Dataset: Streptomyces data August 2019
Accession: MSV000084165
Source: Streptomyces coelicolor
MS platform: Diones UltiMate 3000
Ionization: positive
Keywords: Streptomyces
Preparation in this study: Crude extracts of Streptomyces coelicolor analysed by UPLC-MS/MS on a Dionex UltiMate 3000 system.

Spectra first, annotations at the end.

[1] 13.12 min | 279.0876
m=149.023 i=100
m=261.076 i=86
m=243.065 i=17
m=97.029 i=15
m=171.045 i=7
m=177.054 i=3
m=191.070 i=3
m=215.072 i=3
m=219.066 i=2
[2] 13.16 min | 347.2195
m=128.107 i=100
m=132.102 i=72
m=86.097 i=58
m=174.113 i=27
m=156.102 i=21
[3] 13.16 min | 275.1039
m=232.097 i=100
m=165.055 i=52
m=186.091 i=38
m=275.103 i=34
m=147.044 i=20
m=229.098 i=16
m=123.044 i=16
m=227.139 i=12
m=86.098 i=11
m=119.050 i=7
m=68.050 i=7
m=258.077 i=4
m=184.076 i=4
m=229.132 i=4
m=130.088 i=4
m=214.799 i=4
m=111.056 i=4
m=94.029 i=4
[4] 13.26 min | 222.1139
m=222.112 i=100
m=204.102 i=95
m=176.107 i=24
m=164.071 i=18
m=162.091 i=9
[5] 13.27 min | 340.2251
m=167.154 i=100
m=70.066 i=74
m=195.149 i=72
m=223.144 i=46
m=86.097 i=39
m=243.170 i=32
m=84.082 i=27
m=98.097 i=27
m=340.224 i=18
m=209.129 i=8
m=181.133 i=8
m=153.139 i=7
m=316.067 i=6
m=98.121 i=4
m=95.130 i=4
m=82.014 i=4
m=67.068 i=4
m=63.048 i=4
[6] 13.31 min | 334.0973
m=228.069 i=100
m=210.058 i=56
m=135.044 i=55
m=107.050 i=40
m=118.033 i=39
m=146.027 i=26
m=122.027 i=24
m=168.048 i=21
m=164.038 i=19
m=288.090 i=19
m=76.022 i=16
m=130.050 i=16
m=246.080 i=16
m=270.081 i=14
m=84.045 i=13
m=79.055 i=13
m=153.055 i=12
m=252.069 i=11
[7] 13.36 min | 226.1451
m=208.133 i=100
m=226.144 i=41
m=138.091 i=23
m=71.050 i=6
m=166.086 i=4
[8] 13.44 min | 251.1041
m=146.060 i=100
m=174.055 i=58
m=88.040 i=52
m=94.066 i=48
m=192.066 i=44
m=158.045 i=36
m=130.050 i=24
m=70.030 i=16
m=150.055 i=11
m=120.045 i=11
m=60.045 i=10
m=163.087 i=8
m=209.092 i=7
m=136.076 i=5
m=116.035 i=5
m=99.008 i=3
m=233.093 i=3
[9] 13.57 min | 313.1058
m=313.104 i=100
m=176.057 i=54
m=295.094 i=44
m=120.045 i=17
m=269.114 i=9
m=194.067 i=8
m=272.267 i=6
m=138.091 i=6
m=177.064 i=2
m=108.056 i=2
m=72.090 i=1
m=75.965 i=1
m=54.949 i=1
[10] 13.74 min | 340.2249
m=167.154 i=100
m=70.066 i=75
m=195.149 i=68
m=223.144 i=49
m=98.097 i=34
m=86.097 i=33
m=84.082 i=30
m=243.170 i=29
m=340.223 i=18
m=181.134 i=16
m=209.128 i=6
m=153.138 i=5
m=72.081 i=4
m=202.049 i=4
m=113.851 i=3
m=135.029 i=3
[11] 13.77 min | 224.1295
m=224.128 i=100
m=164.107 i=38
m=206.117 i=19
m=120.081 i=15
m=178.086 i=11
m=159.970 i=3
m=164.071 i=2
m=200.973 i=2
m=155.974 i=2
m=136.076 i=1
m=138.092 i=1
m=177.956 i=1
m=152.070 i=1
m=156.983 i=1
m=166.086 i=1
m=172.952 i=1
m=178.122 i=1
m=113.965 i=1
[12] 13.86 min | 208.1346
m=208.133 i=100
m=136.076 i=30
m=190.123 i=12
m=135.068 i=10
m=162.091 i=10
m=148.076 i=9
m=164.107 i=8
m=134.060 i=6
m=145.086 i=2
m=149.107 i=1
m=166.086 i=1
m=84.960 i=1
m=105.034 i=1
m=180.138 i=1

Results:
1 (279.0876): Ion C14H15O6+, likely [M+H]+ of C14H14O6; structure open.
Peaks: 97.029 = C5H5O2+; 149.023 = C8H5O3+; 171.045 = C11H7O2+; 243.065 = C14H11O4+ loss of 2 H2O; 261.076 = C14H13O5+ loss of H2O
2 (347.2195): Ion formula C16H31N2O6+; adduct and structure open. Likely class: Carboxylic acids and derivatives. (p = 1.00).
Structure candidates for C8H15NO3 [2M+H]+, most likely first: N-acetyl-l-leucine, CC(=O)NC(CC(C)C)C(=O)O: 0.30; N-Acetyl-allo-isoleucine, CCC(C)C(NC(C)=O)C(=O)O: 0.05; N-acetyl-d-norleucine, CCCCC(NC(C)=O)C(=O)O: 0.04; none of these: 0.61
Peaks: 86.097 = C5H12N+; 128.107 = C7H14NO+; 132.102 = C6H14NO2+; 156.102 = C8H14NO2+; 174.113 = C8H16NO3+
3 (275.1039): Ion C14H15N2O4+, likely [M+H]+ of C14H14N2O4; structure open.
Peaks: 68.050 = C4H6N+; 119.050 = C8H7O+; 123.044 = C7H7O2+; 147.044 = C9H7O2+; 165.055 = C9H9O3+; 184.076 = C12H10NO+ loss of C2H5NO3; 186.091 = C12H12NO+ loss of C2H3NO3; 229.098 = C13H13N2O2+ loss of CH2O2; 232.097 = C13H14NO3+ loss of HNCO; 258.077 = C14H12NO4+ loss of NH3; 275.103 = C14H15N2O4+ precursor
4 (222.1139): Ion C12H16NO3+, likely [M+H]+ of C12H15NO3; structure open.
Peaks: 164.071 = C9H10NO2+ loss of C3H6O; 176.107 = C11H14NO+ loss of CH2O2; 204.102 = C12H14NO2+ loss of H2O; 222.112 = C12H16NO3+ precursor
5 (340.2251): Ion C17H30N3O4+, likely [M+H]+ of C17H29N3O4; structure open. (p = 0.92).
Peaks: 70.066 = C4H8N+; 84.082 = C5H10N+; 86.097 = C5H12N+; 98.097 = C6H12N+; 153.139 = C9H17N2+; 167.154 = C10H19N2+; 181.133 = C10H17N2O+; 195.149 = C11H19N2O+; 209.129 = C11H17N2O2+; 223.144 = C12H19N2O2+; 243.170 = C12H23N2O3+ loss of C5H7NO; 340.224 = C17H30N3O4+ precursor
6 (334.0973): Ion C13H20NO7S+, likely [M+H]+ of C13H19NO7S; structure open. Likely class: Carboxylic acids and derivatives.
Peaks: 76.022 = C2H6NS+; 79.055 = C6H7+; 84.045 = C4H6NO+; 107.050 = C7H7O+; 118.033 = C4H8NOS+; 122.027 = C3H8NO2S+; 130.050 = C5H8NO3+; 135.044 = C8H7O2+; 146.027 = C5H8NO2S+; 153.055 = C8H9O3+; 164.038 = C5H10NO3S+; 168.048 = C8H10NOS+; 210.058 = C10H12NO2S+; 228.069 = C10H14NO3S+; 246.080 = C10H16NO4S+ loss of C3H4O3; 252.069 = C12H14NO3S+ loss of CH6O4; 270.081 = C12H16NO4S+ loss of CH2O2 + H2O; 288.090 = C12H18NO5S+ loss of CH2O2
7 (226.1451): Ion formula C12H20NO3+; adduct and structure open. (p = 1.00).
Peaks: 71.050 = C4H7O+; 138.091 = C8H12NO+ loss of C4H8O2; 166.086 = C9H12NO2+ loss of C3H8O; 208.133 = C12H18NO2+ loss of H2O; 226.144 = C12H20NO3+ precursor
8 (251.1041): Level 2: C12H14N2O4 | [M+H]+ | CC(=O)NC(CC(=O)c1ccccc1N)C(=O)O.
Peaks: 60.045 = C2H6NO+; 70.030 = C3H4NO+; 88.040 = C3H6NO2+; 94.066 = C6H8N+ (piece *c1ccccc1N); 99.008 = C4H3O3+; 116.035 = C4H6NO3+ (piece *C(NC(C)=O)C(=O)O); 120.045 = C7H6NO+ (piece *C(=O)c1ccccc1N); 130.050 = C5H8NO3+ (piece *CC(NC(C)=O)C(=O)O); 136.076 = C8H10NO+ (piece *CC(=O)c1ccccc1N); 146.060 = C9H8NO+; 150.055 = C8H8NO2+; 158.045 = C6H8NO4+ (piece *C(=O)CC(NC(C)=O)C(=O)O); 163.087 = C9H11N2O+ loss of C3H4O3; 174.055 = C10H8NO2+ loss of C2H7NO2; 192.066 = C10H10NO3+ (piece *C(CC(=O)c1ccccc1N)C(=O)O); 209.092 = C10H13N2O3+ loss of C2H2O; 233.093 = C12H13N2O3+ loss of H2O
9 (313.1058): Neutral formula C14H12N6O3 ([M+H]+); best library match Pteroic acid, SMILES Nc1nc(=O)c2nc(CNc3ccc(C(=O)O)cc3)cnc2[nH]1. Class: Organoheterocyclic compounds > Pteridines and derivatives.
Peaks: 108.056 = C5H6N3+; 120.045 = C7H6NO+; 176.057 = C7H6N5O+ (piece *Cc1cnc2[nH]c(N)nc(=O)c2n1); 194.067 = C7H8N5O2+; 269.114 = C13H13N6O+ loss of CO2; 295.094 = C14H11N6O2+ loss of H2O; 313.104 = C14H13N6O3+ precursor
10 (340.2249): Ion C17H30N3O4+, likely [M+H]+ of C17H29N3O4; structure open.
Peaks: 70.066 = C4H8N+; 84.082 = C5H10N+; 86.097 = C5H12N+; 98.097 = C6H12N+; 153.138 = C9H17N2+; 167.154 = C10H19N2+; 181.134 = C10H17N2O+; 195.149 = C11H19N2O+; 209.128 = C11H17N2O2+; 223.144 = C12H19N2O2+; 243.170 = C12H23N2O3+ loss of C5H7NO; 340.223 = C17H30N3O4+ precursor
11 (224.1295): Ion formula C12H18NO3+; adduct and structure open. (p = 0.92).
Peaks: 120.081 = C8H10N+; 164.071 = C9H10NO2+ loss of C3H8O; 164.107 = C10H14NO+ loss of C2H4O2; 178.086 = C10H12NO2+ loss of C2H6O; 206.117 = C12H16NO2+ loss of H2O; 224.128 = C12H18NO3+ precursor
12 (208.1346): Ion formula C12H18NO2+; adduct and structure open. (p = 1.00).
Peaks: 134.060 = C8H8NO+ loss of C4H10O; 135.068 = C8H9NO+•; 136.076 = C8H10NO+ loss of C4H8O; 148.076 = C9H10NO+ loss of C3H8O; 162.091 = C10H12NO+ loss of C2H6O; 164.107 = C10H14NO+ loss of C2H4O; 166.086 = C9H12NO2+ loss of C3H6; 190.123 = C12H16NO+ loss of H2O; 208.133 = C12H18NO2+ precursor
